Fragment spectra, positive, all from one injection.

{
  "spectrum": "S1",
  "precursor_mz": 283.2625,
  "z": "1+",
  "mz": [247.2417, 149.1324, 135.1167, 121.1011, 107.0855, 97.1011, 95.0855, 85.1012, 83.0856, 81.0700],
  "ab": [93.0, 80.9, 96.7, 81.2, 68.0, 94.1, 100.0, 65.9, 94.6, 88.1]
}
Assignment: The ion is C18H35O2+. tR 6.8 min.
Peak formulas, by exact mass: 81.0700 C6H9+; 83.0856 C6H11+; 85.1012 C6H13+; 95.0855 C7H11+; 97.1011 C7H13+; 107.0855 C8H11+; 121.1011 C9H13+; 135.1167 C10H15+; 149.1324 C11H17+; 247.2417 C18H31+

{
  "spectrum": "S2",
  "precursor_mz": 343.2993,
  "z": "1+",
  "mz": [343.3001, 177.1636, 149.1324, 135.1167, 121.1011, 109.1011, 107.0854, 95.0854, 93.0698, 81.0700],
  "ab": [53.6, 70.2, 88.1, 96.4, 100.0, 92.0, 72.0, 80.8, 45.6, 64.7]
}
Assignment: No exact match. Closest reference: 24(S)-hydroxycholesterol, CC(C)C(O)CCC(C)C1CCC2C3CC=C4CC(O)CCC4(C)C3CCC12C ([M+H-H2O]+ 385.3465), shifted by -42.0470 (-C3H6). Ion formula C24H39O+. The link is tentative. tR 7.2 min.
Peak formulas, by exact mass: 81.0700 C6H9+; 93.0698 C7H9+; 95.0854 C7H11+; 107.0854 C8H11+; 109.1011 C8H13+; 121.1011 C9H13+; 135.1167 C10H15+; 149.1324 C11H17+; 177.1636 C13H21+; 343.3001 precursor

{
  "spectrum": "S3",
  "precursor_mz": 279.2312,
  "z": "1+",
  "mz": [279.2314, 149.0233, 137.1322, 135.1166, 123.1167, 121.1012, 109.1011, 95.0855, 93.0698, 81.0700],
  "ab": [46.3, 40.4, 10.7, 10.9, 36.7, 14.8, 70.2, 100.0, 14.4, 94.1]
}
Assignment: FA 18:3, C18H30O2, [M+H]+ (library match). (fatty acid). tR 6.2 min.
Peak formulas, by exact mass: 81.0700 C6H9+; 93.0698 C7H9+; 95.0855 C7H11+; 109.1011 C8H13+; 121.1012 C9H13+; 123.1167 C9H15+; 135.1166 C10H15+; 137.1322 C10H17+; 279.2314 precursor

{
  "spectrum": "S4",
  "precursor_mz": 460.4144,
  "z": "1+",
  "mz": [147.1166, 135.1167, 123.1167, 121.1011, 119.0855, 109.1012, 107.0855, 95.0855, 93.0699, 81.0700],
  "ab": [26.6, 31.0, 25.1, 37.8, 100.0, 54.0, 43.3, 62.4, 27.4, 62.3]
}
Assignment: C30H54NO2+; most likely C30H50O2 as [M+NH4]+. No structure assigned. Likely class: Prenol lipids. tR 7.1 min.
Peak formulas, by exact mass: 81.0700 C6H9+; 93.0699 C7H9+; 95.0855 C7H11+; 107.0855 C8H11+; 109.1012 C8H13+; 119.0855 C9H11+; 121.1011 C9H13+; 123.1167 C9H15+; 135.1167 C10H15+; 147.1166 C11H15+
Structure candidates for C30H50O2 [M+NH4]+, most likely first: 20% diepoxysqualene, CC(=CCCC=C(C)CCC=C(C)CCC1OC1(C)C)CCC=C(C)CCC1OC1(C)C; 3% CC(=CCCC=C(C)CCC1OC1(C)C)CCC=C(C)CCC=C(C)CCC1OC1(C)C; 77% something else

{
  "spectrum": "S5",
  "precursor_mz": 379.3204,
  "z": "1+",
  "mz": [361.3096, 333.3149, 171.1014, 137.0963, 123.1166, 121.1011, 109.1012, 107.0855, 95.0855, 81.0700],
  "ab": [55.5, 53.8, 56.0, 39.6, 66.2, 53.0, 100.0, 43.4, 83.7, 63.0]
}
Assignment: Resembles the [M+H]+ spectrum of FA 20:2 (m/z 309.2788); the precursor differs by +C4H6O. That gives C24H42O3 ([M+H]+). The scaffold is a hypothesis. tR 6.8 min.
Peak formulas, by exact mass: 81.0700 C6H9+; 95.0855 C7H11+; 107.0855 C8H11+; 109.1012 C8H13+; 121.1011 C9H13+; 123.1166 C9H15+; 137.0963 C9H13O+; 361.3096 C24H41O2+

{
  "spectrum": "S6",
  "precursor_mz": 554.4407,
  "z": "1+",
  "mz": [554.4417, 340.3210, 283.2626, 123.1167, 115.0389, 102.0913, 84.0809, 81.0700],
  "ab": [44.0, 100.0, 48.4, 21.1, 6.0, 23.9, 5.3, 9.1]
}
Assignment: The ion is C32H60NO6+. Likely class: Fatty Acyls. tR 6.3 min.
Peak formulas, by exact mass: 81.0700 C6H9+; 84.0809 C5H10N+; 102.0913 C5H12NO+; 115.0389 C5H7O3+; 123.1167 C9H15+; 283.2626 C18H35O2+; 340.3210 C21H42NO2+; 554.4417 precursor

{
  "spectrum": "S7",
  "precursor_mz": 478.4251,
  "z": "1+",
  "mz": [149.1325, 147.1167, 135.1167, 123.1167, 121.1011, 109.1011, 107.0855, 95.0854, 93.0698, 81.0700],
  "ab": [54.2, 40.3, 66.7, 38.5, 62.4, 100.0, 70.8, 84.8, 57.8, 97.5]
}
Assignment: C30H56NO3+; most likely C30H52O3 as [M+NH4]+. No structure assigned. Likely class: Prenol lipids. tR 6.5 min.
Peak formulas, by exact mass: 81.0700 C6H9+; 93.0698 C7H9+; 95.0854 C7H11+; 107.0855 C8H11+; 109.1011 C8H13+; 121.1011 C9H13+; 123.1167 C9H15+; 135.1167 C10H15+; 147.1167 C11H15+; 149.1325 C11H17+
Structure candidates for C30H52O3 [M+NH4]+, most likely first: 11% Protopanaxadiol, CC(C)=CCCC(C)(O)C1CCC2(C)C1C(O)CC1C3(C)CCC(O)C(C)(C)C3CCC12C; 6% Cycloartane-3,24,25-triol, CC(CCC(O)C(C)(C)O)C1CCC2(C)C3CCC4C(C)(C)C(O)CCC45CC35CCC12C; 4% CC(=CCCC=C(C)CCC1C2(C)CCC(O2)C1(C)C)CCC=C(C)CCC(O)C(C)(C)O; 4% Panaxadiol, CC1(C)CCCC(C)(C2CCC3(C)C2C(O)CC2C4(C)CCC(O)C(C)(C)C4CCC23C)O1; 75% something else

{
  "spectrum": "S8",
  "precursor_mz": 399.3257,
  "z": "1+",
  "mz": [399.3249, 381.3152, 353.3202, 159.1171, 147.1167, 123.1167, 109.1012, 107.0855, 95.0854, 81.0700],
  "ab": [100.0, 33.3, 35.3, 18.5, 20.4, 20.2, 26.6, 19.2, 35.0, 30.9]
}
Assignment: The ion is C27H43O2+. tR 6.7 min.
Peak formulas, by exact mass: 81.0700 C6H9+; 95.0854 C7H11+; 107.0855 C8H11+; 109.1012 C8H13+; 123.1167 C9H15+; 147.1167 C11H15+; 159.1171 C12H15+; 353.3202 C26H41+; 381.3152 C27H41O+; 399.3249 precursor

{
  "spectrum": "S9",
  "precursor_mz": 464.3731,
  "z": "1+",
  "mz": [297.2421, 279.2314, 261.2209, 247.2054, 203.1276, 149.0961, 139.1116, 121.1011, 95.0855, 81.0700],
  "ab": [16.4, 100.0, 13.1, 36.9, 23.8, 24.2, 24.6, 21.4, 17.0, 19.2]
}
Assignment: The ion is C28H50NO4+. tR 6.9 min.
Peak formulas, by exact mass: 81.0700 C6H9+; 95.0855 C7H11+; 121.1011 C9H13+; 139.1116 C9H15O+; 149.0961 C10H13O+; 203.1276 C10H19O4+; 247.2054 C17H27O+; 261.2209 C18H29O+; 279.2314 C18H31O2+; 297.2421 C18H33O3+

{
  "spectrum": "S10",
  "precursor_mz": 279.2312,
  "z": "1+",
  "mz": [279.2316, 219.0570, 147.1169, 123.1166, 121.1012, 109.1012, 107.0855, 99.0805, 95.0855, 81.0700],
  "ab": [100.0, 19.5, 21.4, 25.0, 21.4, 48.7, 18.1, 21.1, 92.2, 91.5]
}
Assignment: [M+H]+ of FA 18:3, C18H30O2; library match, given at the level the spectrum supports. Compound class: fatty acid. tR 7.2 min.
Peak formulas, by exact mass: 81.0700 C6H9+; 95.0855 C7H11+; 107.0855 C8H11+; 109.1012 C8H13+; 121.1012 C9H13+; 123.1166 C9H15+; 147.1169 C11H15+; 279.2316 precursor

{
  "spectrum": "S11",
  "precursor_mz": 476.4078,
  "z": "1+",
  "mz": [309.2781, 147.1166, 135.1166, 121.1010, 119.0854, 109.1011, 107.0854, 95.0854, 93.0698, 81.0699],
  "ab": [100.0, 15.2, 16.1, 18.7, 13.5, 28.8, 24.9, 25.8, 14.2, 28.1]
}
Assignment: C30H54NO3+; most likely C30H50O3 as [M+NH4]+. No structure assigned. tR 6.8 min.
Peak formulas, by exact mass: 81.0699 C6H9+; 93.0698 C7H9+; 95.0854 C7H11+; 107.0854 C8H11+; 109.1011 C8H13+; 119.0854 C9H11+; 121.1010 C9H13+; 135.1166 C10H15+; 147.1166 C11H15+; 309.2781 C20H37O2+

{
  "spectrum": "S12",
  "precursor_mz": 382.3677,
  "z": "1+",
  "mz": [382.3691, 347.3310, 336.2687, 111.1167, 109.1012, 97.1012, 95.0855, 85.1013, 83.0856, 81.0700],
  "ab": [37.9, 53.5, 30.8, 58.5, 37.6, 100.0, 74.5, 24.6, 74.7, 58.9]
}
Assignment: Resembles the [M+H]+ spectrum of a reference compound (NCCCCCCCCCCCCCCCC(=O)C1CCCCC1, m/z 338.3417); the precursor differs by +C2H4O. Ion C24H48NO2+, neutral C24H47NO2. The scaffold is a hypothesis. tR 6.8 min.
Peak formulas, by exact mass: 81.0700 C6H9+; 83.0856 C6H11+; 85.1013 C6H13+; 95.0855 C7H11+; 97.1012 C7H13+; 109.1012 C8H13+; 111.1167 C8H15+; 347.3310 C24H43O+; 382.3691 precursor

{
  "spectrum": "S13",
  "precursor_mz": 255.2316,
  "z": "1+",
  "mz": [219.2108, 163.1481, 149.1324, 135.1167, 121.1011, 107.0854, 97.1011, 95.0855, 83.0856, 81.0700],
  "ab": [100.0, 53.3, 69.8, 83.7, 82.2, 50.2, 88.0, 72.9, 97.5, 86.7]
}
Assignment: The ion is C16H31O2+. Likely class: Fatty Acyls. tR 6.3 min.
Peak formulas, by exact mass: 81.0700 C6H9+; 83.0856 C6H11+; 95.0855 C7H11+; 97.1011 C7H13+; 107.0854 C8H11+; 121.1011 C9H13+; 135.1167 C10H15+; 219.2108 C16H27+

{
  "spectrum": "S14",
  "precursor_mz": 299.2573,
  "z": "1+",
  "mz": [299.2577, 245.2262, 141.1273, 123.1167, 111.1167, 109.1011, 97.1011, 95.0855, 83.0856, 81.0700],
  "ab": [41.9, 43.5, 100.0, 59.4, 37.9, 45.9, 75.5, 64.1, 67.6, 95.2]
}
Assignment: The ion is C18H35O3+. tR 6.4 min.
Peak formulas, by exact mass: 81.0700 C6H9+; 83.0856 C6H11+; 95.0855 C7H11+; 97.1011 C7H13+; 109.1011 C8H13+; 111.1167 C8H15+; 123.1167 C9H15+; 141.1273 C9H17O+; 245.2262 C18H29+; 299.2577 precursor

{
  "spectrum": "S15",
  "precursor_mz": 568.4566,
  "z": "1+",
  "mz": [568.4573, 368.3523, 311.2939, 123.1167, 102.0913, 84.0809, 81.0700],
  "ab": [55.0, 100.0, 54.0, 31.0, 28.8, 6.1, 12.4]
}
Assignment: The ion is C33H62NO6+. Likely class: Fatty Acyls. tR 6.4 min.
Peak formulas, by exact mass: 81.0700 C6H9+; 84.0809 C5H10N+; 102.0913 C5H12NO+; 123.1167 C9H15+; 311.2939 C20H39O2+; 368.3523 C23H46NO2+; 568.4573 precursor

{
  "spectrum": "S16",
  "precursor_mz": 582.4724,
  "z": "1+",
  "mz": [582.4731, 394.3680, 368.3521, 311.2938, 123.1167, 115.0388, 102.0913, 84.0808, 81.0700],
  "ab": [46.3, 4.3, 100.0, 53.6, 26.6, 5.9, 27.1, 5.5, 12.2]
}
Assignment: The ion is C34H64NO6+. tR 6.9 min.
Peak formulas, by exact mass: 81.0700 C6H9+; 84.0808 C5H10N+; 102.0913 C5H12NO+; 115.0388 C5H7O3+; 123.1167 C9H15+; 311.2938 C20H39O2+; 368.3521 C23H46NO2+; 394.3680 C25H48NO2+; 582.4731 precursor

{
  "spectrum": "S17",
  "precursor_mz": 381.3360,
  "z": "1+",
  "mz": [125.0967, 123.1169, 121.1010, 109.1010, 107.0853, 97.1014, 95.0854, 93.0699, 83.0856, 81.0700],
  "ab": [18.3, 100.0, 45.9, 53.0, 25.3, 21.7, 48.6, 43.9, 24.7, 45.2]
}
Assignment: Ion formula probably C24H45O3+. tR 7.1 min.
Peak formulas, by exact mass: 81.0700 C6H9+; 83.0856 C6H11+; 93.0699 C7H9+; 95.0854 C7H11+; 97.1014 C7H13+; 107.0853 C8H11+; 109.1010 C8H13+; 121.1010 C9H13+; 123.1169 C9H15+; 125.0967 C8H13O+

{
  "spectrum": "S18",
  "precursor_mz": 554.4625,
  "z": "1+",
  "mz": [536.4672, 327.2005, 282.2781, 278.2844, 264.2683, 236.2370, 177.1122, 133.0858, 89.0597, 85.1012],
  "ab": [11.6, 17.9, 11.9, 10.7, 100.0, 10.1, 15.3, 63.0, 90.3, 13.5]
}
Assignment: The ion is C29H64NO8+. tR 6.7 min.
Peak formulas, by exact mass: 85.1012 C6H13+; 236.2370 C16H30N+; 264.2683 C18H34N+; 278.2844 C19H36N+; 282.2781 C18H36NO+; 327.2005 C14H31O8+

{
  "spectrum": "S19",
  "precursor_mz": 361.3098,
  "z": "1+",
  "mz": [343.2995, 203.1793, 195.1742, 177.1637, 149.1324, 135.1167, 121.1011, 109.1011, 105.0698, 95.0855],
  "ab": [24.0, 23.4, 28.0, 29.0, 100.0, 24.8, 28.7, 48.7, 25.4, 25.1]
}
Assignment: The ion is C24H41O2+. tR 6.4 min.
Peak formulas, by exact mass: 95.0855 C7H11+; 105.0698 C8H9+; 109.1011 C8H13+; 121.1011 C9H13+; 135.1167 C10H15+; 149.1324 C11H17+; 177.1637 C13H21+; 195.1742 C13H23O+; 203.1793 C15H23+; 343.2995 C24H39O+

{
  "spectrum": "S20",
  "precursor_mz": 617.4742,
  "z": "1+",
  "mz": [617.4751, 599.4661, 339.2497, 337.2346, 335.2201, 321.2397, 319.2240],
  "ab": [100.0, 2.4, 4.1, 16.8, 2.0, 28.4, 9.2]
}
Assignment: C36H66NaO6+; most likely C36H66O6 as [M+Na]+. No structure assigned. Likely class: Fatty Acyls. tR 7.2 min.
Peak formulas, by exact mass: 319.2240 C18H32NaO3+; 321.2397 C18H34NaO3+; 337.2346 C18H34NaO4+; 339.2497 C18H36NaO4+; 599.4661 C36H64NaO5+; 617.4751 precursor

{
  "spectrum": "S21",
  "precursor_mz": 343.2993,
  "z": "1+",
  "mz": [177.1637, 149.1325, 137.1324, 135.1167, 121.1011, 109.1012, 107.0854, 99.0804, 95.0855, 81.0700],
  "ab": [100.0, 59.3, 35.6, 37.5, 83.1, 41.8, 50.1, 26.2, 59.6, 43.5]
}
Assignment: The ion is C24H39O+. Likely class: Steroids and steroid derivatives. May be an in-source fragment of S19. tR 6.4 min.
Peak formulas, by exact mass: 81.0700 C6H9+; 95.0855 C7H11+; 99.0804 C6H11O+; 107.0854 C8H11+; 109.1012 C8H13+; 121.1011 C9H13+; 135.1167 C10H15+; 137.1324 C10H17+; 149.1325 C11H17+; 177.1637 C13H21+

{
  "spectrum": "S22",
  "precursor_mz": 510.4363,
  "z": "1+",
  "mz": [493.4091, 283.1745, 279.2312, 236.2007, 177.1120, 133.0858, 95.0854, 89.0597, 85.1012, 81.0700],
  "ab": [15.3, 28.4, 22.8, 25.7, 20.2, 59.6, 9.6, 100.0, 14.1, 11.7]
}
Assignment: The ion is C27H60NO7+. Likely class: Organooxygen compounds. tR 6.7 min.
Peak formulas, by exact mass: 81.0700 C6H9+; 85.1012 C6H13+; 95.0854 C7H11+; 236.2007 C15H26NO+; 279.2312 C18H31O2+; 283.1745 C12H27O7+; 493.4091 C27H57O7+

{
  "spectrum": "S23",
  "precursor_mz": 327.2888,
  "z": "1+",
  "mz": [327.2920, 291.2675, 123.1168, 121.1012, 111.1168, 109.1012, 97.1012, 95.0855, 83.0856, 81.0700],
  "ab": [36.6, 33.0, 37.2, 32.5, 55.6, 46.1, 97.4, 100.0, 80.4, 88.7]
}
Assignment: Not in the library, but it fragments like FA 20:2 offset by +18.0106 = +H2O. That gives C20H39O3+. Most simply water added: a hydrated form, or a less dehydrated ion of the same compound, position undetermined. Treat the relationship as a lead only. tR 6.3 min.
Peak formulas, by exact mass: 81.0700 C6H9+; 83.0856 C6H11+; 95.0855 C7H11+; 97.1012 C7H13+; 109.1012 C8H13+; 111.1168 C8H15+; 121.1012 C9H13+; 123.1168 C9H15+; 291.2675 C20H35O+; 327.2920 precursor

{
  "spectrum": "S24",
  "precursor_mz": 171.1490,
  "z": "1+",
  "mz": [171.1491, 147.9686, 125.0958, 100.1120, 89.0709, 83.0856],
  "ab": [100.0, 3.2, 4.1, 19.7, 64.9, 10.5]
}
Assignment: C9H19N2O+; most likely C9H18N2O as [M+H]+. No structure assigned. tR 7.2 min.
Peak formulas, by exact mass: 83.0856 C6H11+; 89.0709 C3H9N2O+; 100.1120 C6H14N+; 125.0958 C8H13O+; 171.1491 precursor
Structure candidates for C9H18N2O [M+H]+, most likely first: 24% 1-Cyclohexyl-3-ethylurea, CCNC(=O)NC1CCCCC1; 7% 2-amino-N-cyclohexylpropanamide, CC(N)C(=O)NC1CCCCC1; 69% something else

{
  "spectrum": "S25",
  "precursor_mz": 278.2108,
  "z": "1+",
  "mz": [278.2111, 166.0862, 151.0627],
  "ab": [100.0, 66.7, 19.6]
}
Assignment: Best structure, with high confidence: 2-Ethylhexyl 4-(dimethylamino)benzoate, CCCCC(CC)COC(=O)c1ccc(N(C)C)cc1 (C17H27NO2, [M+H]+). Likely class: Benzene and substituted derivatives. tR 6.3 min.
Peak formulas, by exact mass: 151.0627 C8H9NO2+•; 166.0862 C9H12NO2+ from *OC(=O)c1ccc(N(C)C)cc1; 278.2111 precursor
Structure candidates for C17H27NO2 [M+H]+, most likely first: 93% 2-Ethylhexyl 4-(dimethylamino)benzoate, CCCCC(CC)COC(=O)c1ccc(N(C)C)cc1; 7% something else

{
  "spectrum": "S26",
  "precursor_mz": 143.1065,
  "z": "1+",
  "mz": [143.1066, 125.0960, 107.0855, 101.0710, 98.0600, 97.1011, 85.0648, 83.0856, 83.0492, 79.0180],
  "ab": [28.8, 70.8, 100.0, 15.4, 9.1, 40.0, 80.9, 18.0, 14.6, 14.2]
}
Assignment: The ion is C8H15O2+. tR 6.8 min.
Peak formulas, by exact mass: 83.0492 C5H7O+; 83.0856 C6H11+; 85.0648 C5H9O+; 97.1011 C7H13+; 107.0855 C8H11+; 125.0960 C8H13O+; 143.1066 precursor

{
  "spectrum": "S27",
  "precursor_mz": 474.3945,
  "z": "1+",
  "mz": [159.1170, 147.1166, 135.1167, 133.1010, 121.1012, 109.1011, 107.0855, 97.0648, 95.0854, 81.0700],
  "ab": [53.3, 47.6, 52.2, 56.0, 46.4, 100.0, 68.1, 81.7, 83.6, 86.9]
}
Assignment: C30H52NO3+; most likely C30H48O3 as [M+NH4]+. No structure assigned. Likely class: Prenol lipids. tR 7.1 min.
Peak formulas, by exact mass: 81.0700 C6H9+; 95.0854 C7H11+; 97.0648 C6H9O+; 107.0855 C8H11+; 109.1011 C8H13+; 121.1012 C9H13+; 133.1010 C10H13+; 135.1167 C10H15+; 147.1166 C11H15+; 159.1170 C12H15+

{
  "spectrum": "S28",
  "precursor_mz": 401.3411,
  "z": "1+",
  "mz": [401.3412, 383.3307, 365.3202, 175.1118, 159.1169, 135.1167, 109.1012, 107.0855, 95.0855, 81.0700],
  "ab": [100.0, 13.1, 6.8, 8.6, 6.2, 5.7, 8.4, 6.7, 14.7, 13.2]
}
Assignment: C27H44O2, seen as [M+H]+. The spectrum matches 7-Oxocholesterol, CC(C)CCCC(C)C1CCC2C3C(=O)C=C4CC(O)CCC4(C)C3CCC12C (MSI level 2). The isomer Calcidiol (C=C1CCC(O)CC1=CC=C1CCCC2(C)C1CCC2C(C)CCCC(C)(C)O) fits about as well. Belongs to Lipids and lipid-like molecules > Steroids and steroid derivatives. tR 7.1 min.
Peak formulas, by exact mass: 81.0700 C6H9+; 95.0855 C7H11+; 107.0855 C8H11+; 109.1012 C8H13+; 135.1167 C10H15+; 159.1169 C12H15+; 175.1118 C12H15O+; 365.3202 C27H41+; 383.3307 C27H43O+; 401.3412 precursor

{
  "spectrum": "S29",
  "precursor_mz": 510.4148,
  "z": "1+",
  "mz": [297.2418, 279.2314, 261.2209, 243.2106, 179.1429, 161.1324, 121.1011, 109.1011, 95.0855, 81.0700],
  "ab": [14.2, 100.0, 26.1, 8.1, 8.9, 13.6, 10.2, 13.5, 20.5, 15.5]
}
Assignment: Ion formula probably C30H56NO5+. tR 6.9 min.
Peak formulas, by exact mass: 81.0700 C6H9+; 95.0855 C7H11+; 109.1011 C8H13+; 121.1011 C9H13+; 161.1324 C12H17+; 179.1429 C12H19O+; 243.2106 C18H27+; 261.2209 C18H29O+; 279.2314 C18H31O2+; 297.2418 C18H33O3+

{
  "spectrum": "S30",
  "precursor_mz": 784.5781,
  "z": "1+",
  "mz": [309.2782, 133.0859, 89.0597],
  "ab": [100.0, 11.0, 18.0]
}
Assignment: C40H82NO13+; most likely C40H78O13 as [M+NH4]+. No structure assigned. tR 6.7 min.
Peak formulas, by exact mass: 89.0597 C4H9O2+; 133.0859 C6H13O3+; 309.2782 C20H37O2+
Structure candidates for C40H78O13 [M+NH4]+, most likely first: 20% CCCCCCCCC=CCCCCCCCC(=O)OCCOCCOCCOCCOCCOCCOCCOCCOCCOCCOCCO (in silico); 80% something else

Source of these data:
Source: Homo sapiens
MS platform: Q Exactive
Material: tooth powder
Method: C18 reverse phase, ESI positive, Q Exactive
Extract: methanol-water (1:1)
Clinical group: no disease reported
Data set: phase2 1000 teeth
Keywords: Teeth, Stains
